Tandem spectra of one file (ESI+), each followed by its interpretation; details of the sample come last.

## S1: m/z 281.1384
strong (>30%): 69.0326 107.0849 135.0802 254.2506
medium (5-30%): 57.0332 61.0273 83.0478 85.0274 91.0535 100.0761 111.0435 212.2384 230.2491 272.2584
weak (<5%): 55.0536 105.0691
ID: Ion formula C15H21O5+; adduct and structure open. Confidence 1.00. It comes off at 0.6 min.
Structure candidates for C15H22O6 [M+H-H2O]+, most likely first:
  Cc1ccc(C2OC(CO)C(O)C(C(O)CO)O2)cc1C (0.18)
  Cc1ccc(C2OCC(O)C(C(O)C(O)CO)O2)cc1C (0.08)
  not listed (0.74)
Assigned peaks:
  m/z 55.0536 C4H7+
  m/z 57.0332 C3H5O+
  m/z 61.0273 C2H5O2+
  m/z 69.0326 C4H5O+
  m/z 83.0478 C5H7O+
  m/z 85.0274 C4H5O2+
  m/z 91.0535 C7H7+
  m/z 105.0691 C8H9+
  m/z 107.0849 C8H11+
  m/z 111.0435 C6H7O2+
  m/z 135.0802 C9H11O+

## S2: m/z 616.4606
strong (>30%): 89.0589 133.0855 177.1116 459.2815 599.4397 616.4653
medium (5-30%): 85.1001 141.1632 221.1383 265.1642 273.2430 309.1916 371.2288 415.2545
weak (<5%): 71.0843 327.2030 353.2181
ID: Ion formula C30H66NO11+; adduct and structure open. Likely class: Organooxygen compounds. Confidence 0.98. It comes off at 0.7 min.
Assigned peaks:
  m/z 71.0843 C5H11+
  m/z 85.1001 C6H13+
  m/z 89.0589 C4H9O2+
  m/z 133.0855 C6H13O3+
  m/z 141.1632 C10H21+
  m/z 177.1116 C8H17O4+
  m/z 221.1383 C10H21O5+
  m/z 265.1642 C12H25O6+
  m/z 371.2288 C16H35O9+
  m/z 415.2545 C18H39O10+
  m/z 459.2815 C20H43O11+
  m/z 599.4397 C30H63O11+ (NH3 lost)
  m/z 616.4653 C30H66NO11+ (precursor)

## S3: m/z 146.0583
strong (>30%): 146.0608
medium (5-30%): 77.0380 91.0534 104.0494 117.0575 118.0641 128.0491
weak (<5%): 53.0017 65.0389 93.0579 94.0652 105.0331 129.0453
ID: [M+H]+ of 4-Hydroxyquinoline (C9H7NO); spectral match. c1ccc2c(=O)cc[nH]c2c1. It comes off at 0.9 min.
Assigned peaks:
  m/z 53.0017 C3HO+ (C6H7N lost)
  m/z 65.0389 C5H5+ (C4H3NO lost)
  m/z 77.0380 C6H5+ phenyl
  m/z 91.0534 C7H7+ (C2HNO lost)
  m/z 104.0494 C7H6N+ (C2H2O lost)
  m/z 118.0641 C8H8N+ (CO lost)
  m/z 128.0491 C9H6N+ (H2O lost)
  m/z 146.0608 C9H8NO+ (precursor)

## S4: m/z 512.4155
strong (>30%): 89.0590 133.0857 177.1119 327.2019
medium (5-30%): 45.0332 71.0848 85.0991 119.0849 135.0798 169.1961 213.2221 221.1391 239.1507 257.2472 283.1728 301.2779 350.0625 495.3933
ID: Ion C26H58NO8+, likely [M+NH4]+ of C26H54O8; structure open. Likely class: Organooxygen compounds. Confidence 0.92. It comes off at 0.6 min.
Structure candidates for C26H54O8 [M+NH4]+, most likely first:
  Dodecylheptaglycol, CCCCCCCCCCCCOCCOCCOCCOCCOCCOCCOCCO (0.18)
  CCCCCCCCCCC(C)OCCOCCOCCOCCOCCOCCOCCO (in silico) (0.07)
  CCCCCCCC(CCCC)OCCOCCOCCOCCOCCOCCOCCO (0.06)
  not listed (0.69)
Assigned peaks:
  m/z 45.0332 C2H5O+
  m/z 71.0848 C5H11+
  m/z 85.0991 C6H13+
  m/z 89.0590 C4H9O2+
  m/z 119.0849 C9H11+
  m/z 133.0857 C6H13O3+
  m/z 135.0798 C9H11O+
  m/z 177.1119 C8H17O4+
  m/z 213.2221 C14H29O+
  m/z 257.2472 C16H33O2+
  m/z 283.1728 C12H27O7+
  m/z 327.2019 C14H31O8+

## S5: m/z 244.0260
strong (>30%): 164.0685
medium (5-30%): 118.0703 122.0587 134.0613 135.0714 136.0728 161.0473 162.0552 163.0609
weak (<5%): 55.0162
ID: Ion C9H10NO5S+, likely [M+H]+ of C9H9NO5S; structure open. Likely class: Organic sulfuric acids and derivatives. Confidence 0.94. It comes off at 0.5 min.
Structure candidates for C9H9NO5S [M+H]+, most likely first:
  O=C1CCc2cc(OS(=O)(=O)O)ccc2N1 (in silico) (0.20)
  not listed (0.80)
Assigned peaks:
  m/z 55.0162 C3H3O+
  m/z 122.0587 C7H8NO+
  m/z 162.0552 C9H8NO2+ (H2O3S lost)
  m/z 164.0685 C9H10NO2+ (SO3 lost)

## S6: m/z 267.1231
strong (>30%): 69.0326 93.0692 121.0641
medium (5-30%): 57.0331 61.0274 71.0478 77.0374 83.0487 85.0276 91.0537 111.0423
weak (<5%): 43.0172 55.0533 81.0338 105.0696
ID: Ion formula C14H19O5+; adduct and structure open. Confidence 1.00. It comes off at 0.6 min.
Structure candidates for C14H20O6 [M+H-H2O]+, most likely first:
  Cc1ccc(C2OC(CO)C(O)C(C(O)CO)O2)cc1 (0.06)
  Cc1ccc(C2OCC(O)C(C(O)C(O)CO)O2)cc1 (0.06)
  not listed (0.88)
Assigned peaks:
  m/z 43.0172 C2H3O+
  m/z 55.0533 C4H7+
  m/z 57.0331 C3H5O+
  m/z 61.0274 C2H5O2+
  m/z 69.0326 C4H5O+
  m/z 71.0478 C4H7O+
  m/z 77.0374 C6H5+
  m/z 81.0338 C5H5O+
  m/z 83.0487 C5H7O+
  m/z 85.0276 C4H5O2+
  m/z 91.0537 C7H7+
  m/z 93.0692 C7H9+
  m/z 105.0696 C8H9+
  m/z 111.0423 C6H7O2+
  m/z 121.0641 C8H9O+

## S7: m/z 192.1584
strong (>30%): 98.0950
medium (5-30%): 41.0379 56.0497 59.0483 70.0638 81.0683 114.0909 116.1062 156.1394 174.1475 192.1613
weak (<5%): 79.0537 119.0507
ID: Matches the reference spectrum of Triisopropanolamine. Formula C9H21NO3, ion [M+H]+, structure CC(O)CN(CC(C)O)CC(C)O. It comes off at 0.9 min.
Assigned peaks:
  m/z 41.0379 C3H5+
  m/z 56.0497 C3H6N+
  m/z 59.0483 C3H7O+
  m/z 70.0638 C4H8N+
  m/z 79.0537 C6H7+
  m/z 81.0683 C6H9+
  m/z 98.0950 C6H12N+ (C3H10O3 lost)
  m/z 114.0909 C6H12NO+ (C3H10O2 lost)
  m/z 116.1062 C6H14NO+ (C3H8O2 lost)
  m/z 174.1475 C9H20NO2+ (H2O lost)

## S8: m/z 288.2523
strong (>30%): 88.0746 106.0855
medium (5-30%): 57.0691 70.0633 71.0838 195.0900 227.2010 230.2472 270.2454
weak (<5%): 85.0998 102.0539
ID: Lauryl diethanolamide, C16H33NO3, [M+H]+, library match (level 2). SMILES C(CCCCCC)CCCCC(=O)N(CCO)CCO Chain, branch and double-bond positions are not determined. It comes off at 0.7 min.
Assigned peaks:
  m/z 57.0691 C4H9+
  m/z 70.0633 C4H8N+
  m/z 71.0838 C5H11+
  m/z 85.0998 C6H13+
  m/z 88.0746 C4H10NO+
  m/z 106.0855 C4H12NO2+
  m/z 227.2010 C14H27O2+ (C2H7NO lost)

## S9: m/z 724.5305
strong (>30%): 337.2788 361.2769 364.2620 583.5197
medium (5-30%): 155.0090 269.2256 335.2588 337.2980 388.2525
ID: Unknown. It comes off at 0.9 min.

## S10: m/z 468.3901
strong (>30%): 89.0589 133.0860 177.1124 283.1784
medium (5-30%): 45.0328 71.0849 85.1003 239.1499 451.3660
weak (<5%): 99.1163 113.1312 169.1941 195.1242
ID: Tentative: *NCCc1ncc[nH]1 with * = one 23:1 acyl chain (C28H51N3O, [M+Na]+). Double-bond position and branching are not determined. It comes off at 0.6 min.
Assigned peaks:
  m/z 71.0849 C5H11+
  m/z 85.1003 C6H13+

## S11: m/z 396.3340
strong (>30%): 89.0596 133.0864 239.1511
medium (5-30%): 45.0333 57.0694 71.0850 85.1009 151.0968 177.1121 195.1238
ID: Ion C20H46NO6+, likely [M+NH4]+ of C20H42O6; structure open. Confidence 0.95. It comes off at 0.6 min.
Structure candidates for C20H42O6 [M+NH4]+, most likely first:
  2-[2-[2-[2-(2-decoxyethoxy)ethoxy]ethoxy]ethoxy]ethanol, CCCCCCCCCCOCCOCCOCCOCCOCCO (0.14)
  CCCCCCCCC(C)OCCOCCOCCOCCOCCO (0.13)
  CCCCCCC(C)CCOCCOCCOCCOCCOCCO (0.04)
  CCCCCCCC(CC)OCCOCCOCCOCCOCCO (0.03)
  not listed (0.66)
Assigned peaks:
  m/z 45.0333 C2H5O+
  m/z 57.0694 C4H9+
  m/z 71.0850 C5H11+
  m/z 85.1009 C6H13+
  m/z 89.0596 C4H9O2+
  m/z 133.0864 C6H13O3+
  m/z 151.0968 C6H15O4+
  m/z 177.1121 C8H17O4+

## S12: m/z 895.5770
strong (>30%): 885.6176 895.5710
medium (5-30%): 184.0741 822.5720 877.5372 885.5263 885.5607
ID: Unknown. It comes off at 0.9 min.

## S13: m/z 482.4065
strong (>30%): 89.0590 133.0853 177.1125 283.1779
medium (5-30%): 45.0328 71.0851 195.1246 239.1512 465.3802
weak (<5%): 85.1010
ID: Ion C25H56NO7+, likely [M+NH4]+ of C25H52O7; structure open. Confidence 0.97. It comes off at 0.6 min.
Structure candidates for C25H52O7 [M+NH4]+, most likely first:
  CCCCCCCCCCCCCOCCOCCOCCOCCOCCOCCO (0.50)
  not listed (0.50)
Assigned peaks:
  m/z 45.0328 C2H5O+
  m/z 71.0851 C5H11+
  m/z 85.1010 C6H13+
  m/z 465.3802 C25H53O7+ (NH3 lost)

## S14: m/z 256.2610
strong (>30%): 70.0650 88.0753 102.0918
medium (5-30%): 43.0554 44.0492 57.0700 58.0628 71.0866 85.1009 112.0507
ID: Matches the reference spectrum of 4-Dodecylmorpholine. Formula C16H33NO, ion [M+H]+, structure CCCCCCCCCCCCN1CCOCC1. The spectrum does not place double bonds or branches. It comes off at 0.8 min.
Assigned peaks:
  m/z 43.0554 C3H7+
  m/z 44.0492 C2H6N+
  m/z 57.0700 C4H9+
  m/z 70.0650 C4H8N+
  m/z 71.0866 C5H11+
  m/z 88.0753 C4H10NO+
  m/z 102.0918 C5H12NO+

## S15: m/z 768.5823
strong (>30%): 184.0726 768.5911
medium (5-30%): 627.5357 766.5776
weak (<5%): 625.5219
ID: Level 3: PC O-36:4 | C44H82NO7P | [M+H]+. It comes off at 0.8 min.
Assigned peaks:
  m/z 627.5357 C41H71O4+
  m/z 768.5911 C44H83NO7P+ (precursor)

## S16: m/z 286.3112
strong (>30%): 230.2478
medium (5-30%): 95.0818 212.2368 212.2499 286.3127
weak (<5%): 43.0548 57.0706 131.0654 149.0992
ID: Ion C18H40NO+, likely [M+H]+ of C18H39NO; structure open. Confidence 0.91. It comes off at 0.9 min.
Assigned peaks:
  m/z 43.0548 C3H7+
  m/z 57.0706 C4H9+
  m/z 212.2368 C14H30N+ (C4H10O lost)
  m/z 230.2478 C14H32NO+ (C4H8 lost)

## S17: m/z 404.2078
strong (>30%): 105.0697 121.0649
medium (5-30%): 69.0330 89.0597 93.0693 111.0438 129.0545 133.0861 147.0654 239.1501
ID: Ion C22H30NO6+, likely [M+NH4]+ of C22H26O6; structure open. Confidence 0.96. It comes off at 0.6 min.
Structure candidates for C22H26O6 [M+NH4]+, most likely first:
  Cc1ccc(C2OC3COC(c4ccc(C)cc4)OC3C(C(O)CO)O2)cc1 (0.47)
  Cc1ccc(C2OCC(C(O)C(O)C3COC(c4ccc(C)cc4)O3)O2)cc1 (0.09)
  Cc1ccccc1C1OC2COC(c3ccccc3C)OC2C(C(O)CO)O1 (0.04)
  Cc1ccc(C2OCC(C3OC(c4ccc(C)cc4)OC3C(O)CO)O2)cc1 (0.03)
  not listed (0.37)
Assigned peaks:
  m/z 69.0330 C4H5O+
  m/z 93.0693 C7H9+
  m/z 105.0697 C8H9+
  m/z 111.0438 C6H7O2+
  m/z 121.0649 C8H9O+
  m/z 129.0545 C6H9O3+
  m/z 147.0654 C6H11O4+

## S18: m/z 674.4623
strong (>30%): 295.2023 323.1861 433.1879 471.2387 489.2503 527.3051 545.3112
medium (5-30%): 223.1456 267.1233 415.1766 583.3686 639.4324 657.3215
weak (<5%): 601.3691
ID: Ion formula C39H64NO8+; adduct and structure open. Confidence 0.94. It comes off at 0.5 min.
Assigned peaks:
  m/z 223.1456 C17H19+
  m/z 295.2023 C21H27O+
  m/z 433.1879 C23H29O8+
  m/z 489.2503 C27H37O8+
  m/z 545.3112 C31H45O8+
  m/z 601.3691 C35H53O8+ (C4H11N lost)

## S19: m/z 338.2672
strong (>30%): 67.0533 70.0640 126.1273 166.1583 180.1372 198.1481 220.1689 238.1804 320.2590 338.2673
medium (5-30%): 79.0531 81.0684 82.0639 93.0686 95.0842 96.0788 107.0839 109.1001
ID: Ion formula C20H36NO3+; adduct and structure open. Confidence 0.97. It comes off at 0.7 min.
Assigned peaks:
  m/z 67.0533 C5H7+
  m/z 70.0640 C4H8N+
  m/z 79.0531 C6H7+
  m/z 81.0684 C6H9+
  m/z 82.0639 C5H8N+
  m/z 93.0686 C7H9+
  m/z 95.0842 C7H11+
  m/z 96.0788 C6H10N+
  m/z 107.0839 C8H11+
  m/z 109.1001 C8H13+
  m/z 126.1273 C8H16N+
  m/z 166.1583 C11H20N+
  m/z 180.1372 C11H18NO+
  m/z 198.1481 C11H20NO2+
  m/z 220.1689 C14H22NO+
  m/z 238.1804 C14H24NO2+
  m/z 320.2590 C20H34NO2+ (H2O lost)
  m/z 338.2673 C20H36NO3+ (precursor)

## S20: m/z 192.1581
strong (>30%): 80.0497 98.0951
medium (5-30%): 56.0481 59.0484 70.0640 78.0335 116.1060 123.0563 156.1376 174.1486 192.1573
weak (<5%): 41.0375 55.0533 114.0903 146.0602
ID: Level 3: C9H21NO3 | [M+H]+ | Triisopropanolamine or isomer | CC(O)CN(CC(C)O)CC(C)O. It comes off at 0.9 min.
Assigned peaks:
  m/z 41.0375 C3H5+
  m/z 55.0533 C4H7+
  m/z 56.0481 C3H6N+
  m/z 59.0484 C3H7O+
  m/z 70.0640 C4H8N+
  m/z 98.0951 C6H12N+ (C3H10O3 lost)
  m/z 114.0903 C6H12NO+ (C3H10O2 lost)
  m/z 116.1060 C6H14NO+ (C3H8O2 lost)
  m/z 156.1376 C9H18NO+ (2 H2O lost)
  m/z 174.1486 C9H20NO2+ (H2O lost)
  m/z 192.1573 C9H22NO3+ (precursor)

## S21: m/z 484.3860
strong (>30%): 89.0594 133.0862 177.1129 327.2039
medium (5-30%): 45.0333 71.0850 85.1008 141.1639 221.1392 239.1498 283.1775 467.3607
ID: Ion formula C24H54NO8+; adduct and structure open. Confidence 1.00. It comes off at 0.6 min.
Assigned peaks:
  m/z 45.0333 C2H5O+
  m/z 71.0850 C5H11+
  m/z 85.1008 C6H13+
  m/z 89.0594 C4H9O2+
  m/z 133.0862 C6H13O3+
  m/z 141.1639 C10H21+

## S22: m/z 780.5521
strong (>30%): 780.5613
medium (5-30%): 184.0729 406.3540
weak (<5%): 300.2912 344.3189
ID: phosphatidylcholine; PC 36:5; C44H78NO8P; [M+H]+. It comes off at 0.9 min.

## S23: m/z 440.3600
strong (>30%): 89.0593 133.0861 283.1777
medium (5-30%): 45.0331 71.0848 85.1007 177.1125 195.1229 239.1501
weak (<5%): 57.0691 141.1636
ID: Ion C22H50NO7+, likely [M+NH4]+ of C22H46O7; structure open. Confidence 0.96. It comes off at 0.6 min.
Structure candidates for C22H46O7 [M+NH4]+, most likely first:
  CCCCCCCCC(C)OCCOCCOCCOCCOCCOCCO (in silico) (0.10)
  CCCCCC(CCCC)OCCOCCOCCOCCOCCOCCO (0.08)
  CCCCCCC(CCC)OCCOCCOCCOCCOCCOCCO (0.06)
  CCCCCCCCCCOCCOCCOCCOCCOCCOCCO (0.04)
  CCCCCCCC(CC)OCCOCCOCCOCCOCCOCCO (in silico) (0.04)
  not listed (0.68)
Assigned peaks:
  m/z 45.0331 C2H5O+
  m/z 57.0691 C4H9+
  m/z 71.0848 C5H11+
  m/z 85.1007 C6H13+
  m/z 89.0593 C4H9O2+
  m/z 133.0861 C6H13O3+
  m/z 141.1636 C10H21+
  m/z 177.1125 C8H17O4+
  m/z 195.1229 C8H19O5+

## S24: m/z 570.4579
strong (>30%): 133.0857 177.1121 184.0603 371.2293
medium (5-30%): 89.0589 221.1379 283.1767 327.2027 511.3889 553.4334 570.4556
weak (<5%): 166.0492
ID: Ion formula C29H64NO9+; adduct and structure open. Confidence 0.96. It comes off at 0.6 min.
Assigned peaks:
  m/z 89.0589 C4H9O2+
  m/z 133.0857 C6H13O3+
  m/z 166.0492 C8H8NO3+
  m/z 177.1121 C8H17O4+
  m/z 184.0603 C8H10NO4+
  m/z 221.1379 C10H21O5+
  m/z 327.2027 C14H31O8+
  m/z 371.2293 C16H35O9+
  m/z 553.4334 C29H61O9+ (NH3 lost)
  m/z 570.4556 C29H64NO9+ (precursor)

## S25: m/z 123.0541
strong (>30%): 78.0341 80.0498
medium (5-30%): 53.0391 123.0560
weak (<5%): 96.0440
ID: Putatively Nicotinamide (C6H6N2O, [M+H]+): N=C(O)c1cccnc1. It comes off at 0.9 min.
Assigned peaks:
  m/z 53.0391 C4H5+ (C2H2N2O lost)
  m/z 78.0341 C5H4N+ (CH3NO lost)
  m/z 80.0498 C5H6N+ (HNCO lost)
  m/z 96.0440 C5H6NO+ (HCN lost)
  m/z 123.0560 C6H7N2O+ (precursor)

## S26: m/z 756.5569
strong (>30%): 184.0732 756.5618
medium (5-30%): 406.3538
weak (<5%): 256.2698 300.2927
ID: Unassigned. It comes off at 0.9 min.

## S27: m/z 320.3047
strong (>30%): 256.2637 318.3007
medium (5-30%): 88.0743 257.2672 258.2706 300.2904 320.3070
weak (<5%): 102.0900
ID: Unassigned. It comes off at 0.8 min.

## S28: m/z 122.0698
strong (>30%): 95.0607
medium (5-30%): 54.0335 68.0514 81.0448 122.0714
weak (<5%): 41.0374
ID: Ion C6H8N3+, likely [M+H]+ of C6H7N3; structure open. Confidence 0.95. It comes off at 0.9 min.
Assigned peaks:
  m/z 41.0374 C3H5+ (C3H3N3 lost)
  m/z 54.0335 C3H4N+ (C3H4N2 lost)
  m/z 81.0448 C4H5N2+ (C2H3N lost)
  m/z 95.0607 C5H7N2+ (HCN lost)
  m/z 122.0714 C6H8N3+ (precursor)

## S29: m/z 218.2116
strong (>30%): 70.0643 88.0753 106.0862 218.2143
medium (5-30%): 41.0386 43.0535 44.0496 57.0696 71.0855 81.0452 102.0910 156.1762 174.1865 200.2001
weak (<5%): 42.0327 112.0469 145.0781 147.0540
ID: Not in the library, but it fragments like Lauryldiethanolamine (CCCCCCCCCCCCN(CCO)CCO) offset by -56.0626 = -C4H8. Likely C12H27NO2, observed as [M+H]+. Suggests C4H8 fewer (shorter chain). The formula is firmer than the structure. It comes off at 0.9 min.
Assigned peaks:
  m/z 57.0696 C4H9+
  m/z 70.0643 C4H8N+
  m/z 71.0855 C5H11+
  m/z 88.0753 C4H10NO+
  m/z 102.0910 C5H12NO+
  m/z 106.0862 C4H12NO2+
  m/z 200.2001 C12H26NO+ (H2O lost)

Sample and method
Preparation in this study: UPLC-QTOF-MS of vinegar, positive mode.
Study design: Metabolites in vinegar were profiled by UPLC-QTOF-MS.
Sample: run type: pooled QC; method: positive mode UPLC-QTOF
Project: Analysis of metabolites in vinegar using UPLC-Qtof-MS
